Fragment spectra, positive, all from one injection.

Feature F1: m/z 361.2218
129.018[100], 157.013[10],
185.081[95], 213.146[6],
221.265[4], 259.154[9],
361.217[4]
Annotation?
Assigned ions: 259.154 C13H23O5+, 185.081 C9H13O4+, 157.013 C6H5O5+, 129.018 C5H5O4+. [M+H]+, C18H32O7, CCCCOC(=O)CC(O)(CC(=O)OCCCC)C(=O)OCCCC, Tributyl citrate [level 2]. Compound class: Organic acids and derivatives / Carboxylic acids and derivatives. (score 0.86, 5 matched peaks). Observed at 1326 s.

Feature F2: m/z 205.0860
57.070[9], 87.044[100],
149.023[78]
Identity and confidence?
Assigned ions: 149.023 C8H5O3+, 87.044 C4H7O2+, 57.070 C4H9+. The ion is C12H13O3+. Observed at 1332 s.

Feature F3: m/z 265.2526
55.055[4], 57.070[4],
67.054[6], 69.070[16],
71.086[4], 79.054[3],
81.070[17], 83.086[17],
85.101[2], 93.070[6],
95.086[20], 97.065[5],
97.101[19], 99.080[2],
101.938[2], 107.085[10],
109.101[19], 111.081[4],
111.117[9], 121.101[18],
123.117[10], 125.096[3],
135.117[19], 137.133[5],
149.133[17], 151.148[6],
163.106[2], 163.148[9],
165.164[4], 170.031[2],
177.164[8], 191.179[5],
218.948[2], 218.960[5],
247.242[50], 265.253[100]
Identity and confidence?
FA 18:1, C18H34O2, [M+H-H2O]+ (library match). (fatty acid). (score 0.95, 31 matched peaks). Observed at 1347 s.

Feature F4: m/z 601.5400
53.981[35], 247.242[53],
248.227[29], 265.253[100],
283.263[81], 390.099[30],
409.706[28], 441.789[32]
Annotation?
Main product ions: 283.263 C18H35O2+, 265.253 C18H33O+, 247.242 C18H31+. The ion is C36H73O6+. Observed at 1352 s.

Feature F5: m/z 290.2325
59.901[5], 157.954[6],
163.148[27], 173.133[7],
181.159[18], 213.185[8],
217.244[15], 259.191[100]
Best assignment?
Peaks explained: 259.191 C14H27O4+, 213.185 C13H25O2+, 181.159 C12H21O+, 173.133 C13H17+, 163.148 C12H19+. C15H32NO4+; most likely C15H28O4 as [M+NH4]+. No structure assigned. Observed at 1357 s.

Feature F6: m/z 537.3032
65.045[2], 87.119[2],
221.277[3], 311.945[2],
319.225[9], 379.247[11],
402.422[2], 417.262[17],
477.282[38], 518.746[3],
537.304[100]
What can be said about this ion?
Peaks explained: 477.282 C25H42NaO7+, 417.262 C23H38NaO5+, 379.247 C20H36NaO5+, 319.225 C18H32NaO3+. C27H46NaO9+; most likely C27H46O9 as [M+Na]+. No structure assigned. Observed at 1364 s.

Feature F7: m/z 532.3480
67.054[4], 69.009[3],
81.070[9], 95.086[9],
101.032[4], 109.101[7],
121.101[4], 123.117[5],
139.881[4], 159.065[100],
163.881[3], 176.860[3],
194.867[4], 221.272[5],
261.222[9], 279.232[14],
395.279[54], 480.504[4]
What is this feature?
Fragment formulas: 395.279 C23H39O5+, 279.232 C18H31O2+, 261.222 C18H29O+, 159.065 C7H11O4+, 95.086 C7H11+, 81.070 C6H9+. C27H50NO9+; most likely C27H46O9 as [M+NH4]+. No structure assigned. Observed at 1365 s.

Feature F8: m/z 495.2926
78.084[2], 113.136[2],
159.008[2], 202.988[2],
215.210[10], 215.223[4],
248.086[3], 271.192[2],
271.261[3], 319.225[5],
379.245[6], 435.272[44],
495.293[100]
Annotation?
Main product ions: 435.272 C23H40NaO6+, 379.245 C20H36NaO5+, 319.225 C18H32NaO3+. C25H44NaO8+; most likely C25H44O8 as [M+Na]+. No structure assigned. Likely class: Fatty Acyls. Observed at 1370 s.

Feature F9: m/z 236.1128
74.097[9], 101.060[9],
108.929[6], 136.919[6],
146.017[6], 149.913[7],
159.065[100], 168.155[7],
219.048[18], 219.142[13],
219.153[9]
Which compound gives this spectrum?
Peaks explained: 159.065 C7H11O4+, 101.060 C5H9O2+. The ion is C9H18NO6+. Observed at 1373 s.
Possible structures for C9H14O6 [M+NH4]+ (probability): triacetin, CC(=O)OCC(COC(C)=O)OC(C)=O 49%; none of these 51%

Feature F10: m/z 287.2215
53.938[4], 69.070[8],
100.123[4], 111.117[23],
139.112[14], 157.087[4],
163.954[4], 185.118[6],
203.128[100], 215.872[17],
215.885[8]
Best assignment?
Fragments: 203.128 C10H19O4+, 111.117 C8H15+. C16H31O4+; most likely C16H30O4 as [M+H]+. No structure assigned. Likely class: Fatty Acyls. Observed at 1392 s.
Possible structures for C16H30O4 [M+H]+ (probability): Diisopropyl sebacate, CC(C)OC(=O)CCCCCCCCC(=O)OC(C)C 12%; none of these 88%

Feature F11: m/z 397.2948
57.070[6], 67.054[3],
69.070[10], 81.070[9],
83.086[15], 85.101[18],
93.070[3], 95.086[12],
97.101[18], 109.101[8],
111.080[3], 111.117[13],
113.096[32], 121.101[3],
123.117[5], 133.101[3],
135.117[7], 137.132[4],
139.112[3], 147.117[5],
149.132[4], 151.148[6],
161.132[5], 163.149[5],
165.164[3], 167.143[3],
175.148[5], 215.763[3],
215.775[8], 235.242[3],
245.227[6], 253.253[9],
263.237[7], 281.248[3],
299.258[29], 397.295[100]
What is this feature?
Fragments: 299.258 C18H35O3+, 113.096 C7H13O+. The ion is C23H41O5+. Observed at 1401 s.

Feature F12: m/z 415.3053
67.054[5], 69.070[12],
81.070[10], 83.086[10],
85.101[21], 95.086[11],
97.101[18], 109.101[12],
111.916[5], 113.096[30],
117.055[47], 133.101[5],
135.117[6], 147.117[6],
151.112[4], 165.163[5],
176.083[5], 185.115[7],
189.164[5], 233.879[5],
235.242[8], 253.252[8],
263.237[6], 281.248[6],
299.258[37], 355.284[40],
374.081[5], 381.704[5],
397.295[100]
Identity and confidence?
Peaks explained: 397.295 C23H41O5+, 355.284 C21H39O4+, 299.258 C18H35O3+, 117.055 C5H9O3+, 113.096 C7H13O+, 85.101 C6H13+. C23H43O6+; most likely C23H42O6 as [M+H]+. No structure assigned. Observed at 1401 s.

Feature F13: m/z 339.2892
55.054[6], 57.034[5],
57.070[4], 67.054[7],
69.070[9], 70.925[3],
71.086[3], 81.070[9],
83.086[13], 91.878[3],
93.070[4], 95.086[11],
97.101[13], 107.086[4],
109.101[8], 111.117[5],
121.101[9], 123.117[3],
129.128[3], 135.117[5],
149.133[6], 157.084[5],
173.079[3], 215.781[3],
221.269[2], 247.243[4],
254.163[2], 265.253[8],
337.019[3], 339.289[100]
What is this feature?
Peaks explained: 121.101 C9H13+, 97.101 C7H13+, 95.086 C7H11+, 83.086 C6H11+. C21H39O3+; most likely C21H40O4 as [M+H-H2O]+. No structure assigned. Likely class: Glycerolipids. Observed at 1406 s.

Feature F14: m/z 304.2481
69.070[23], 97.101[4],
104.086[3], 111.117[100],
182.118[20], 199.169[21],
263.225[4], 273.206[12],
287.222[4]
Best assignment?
Fragments: 273.206 C15H29O4+, 199.169 C12H23O2+, 111.117 C8H15+, 97.101 C7H13+, 69.070 C5H9+. The ion is C16H34NO4+. Observed at 1412 s.

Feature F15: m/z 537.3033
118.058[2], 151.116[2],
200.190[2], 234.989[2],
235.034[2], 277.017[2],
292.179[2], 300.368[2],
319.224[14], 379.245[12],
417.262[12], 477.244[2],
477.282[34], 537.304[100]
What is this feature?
Fragments: 477.282 C25H42NaO7+, 417.262 C23H38NaO5+, 379.245 C20H36NaO5+, 319.224 C18H32NaO3+. C27H46NaO9+; most likely C27H46O9 as [M+Na]+. No structure assigned. Observed at 1413 s.

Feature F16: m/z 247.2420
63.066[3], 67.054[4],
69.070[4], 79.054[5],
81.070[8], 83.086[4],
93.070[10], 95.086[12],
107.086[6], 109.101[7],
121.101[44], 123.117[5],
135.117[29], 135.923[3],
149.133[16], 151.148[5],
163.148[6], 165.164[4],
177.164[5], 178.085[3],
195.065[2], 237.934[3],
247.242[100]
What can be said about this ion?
Assigned ions: 149.133 C11H17+, 135.117 C10H15+, 121.101 C9H13+, 95.086 C7H11+. The ion is C18H31+. Observed at 1419 s.

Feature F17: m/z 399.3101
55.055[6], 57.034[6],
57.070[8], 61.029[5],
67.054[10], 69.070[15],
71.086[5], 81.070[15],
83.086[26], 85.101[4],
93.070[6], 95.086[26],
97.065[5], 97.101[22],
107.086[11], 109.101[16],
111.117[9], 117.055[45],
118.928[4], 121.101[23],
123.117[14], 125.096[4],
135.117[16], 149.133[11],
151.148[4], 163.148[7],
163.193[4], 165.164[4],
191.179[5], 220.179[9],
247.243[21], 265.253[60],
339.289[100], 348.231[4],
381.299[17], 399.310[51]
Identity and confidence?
Peaks explained: 339.289 C21H39O3+, 265.253 C18H33O+, 117.055 C5H9O3+. The ion is C23H43O5+. Likely class: Glycerolipids. Observed at 1422 s.

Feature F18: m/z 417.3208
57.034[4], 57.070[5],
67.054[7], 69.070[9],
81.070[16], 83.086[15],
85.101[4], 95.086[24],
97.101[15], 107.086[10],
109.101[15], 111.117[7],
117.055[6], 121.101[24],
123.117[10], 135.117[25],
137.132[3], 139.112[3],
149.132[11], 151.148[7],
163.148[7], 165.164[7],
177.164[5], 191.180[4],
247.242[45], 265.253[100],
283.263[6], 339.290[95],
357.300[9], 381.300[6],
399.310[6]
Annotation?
Fragments: 339.290 C21H39O3+, 265.253 C18H33O+, 135.117 C10H15+, 121.101 C9H13+, 95.086 C7H11+, 81.070 C6H9+. C23H45O6+; most likely C23H44O6 as [M+H]+. No structure assigned. Observed at 1423 s.

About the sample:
Method: laboratory 24
Run type: blank
Data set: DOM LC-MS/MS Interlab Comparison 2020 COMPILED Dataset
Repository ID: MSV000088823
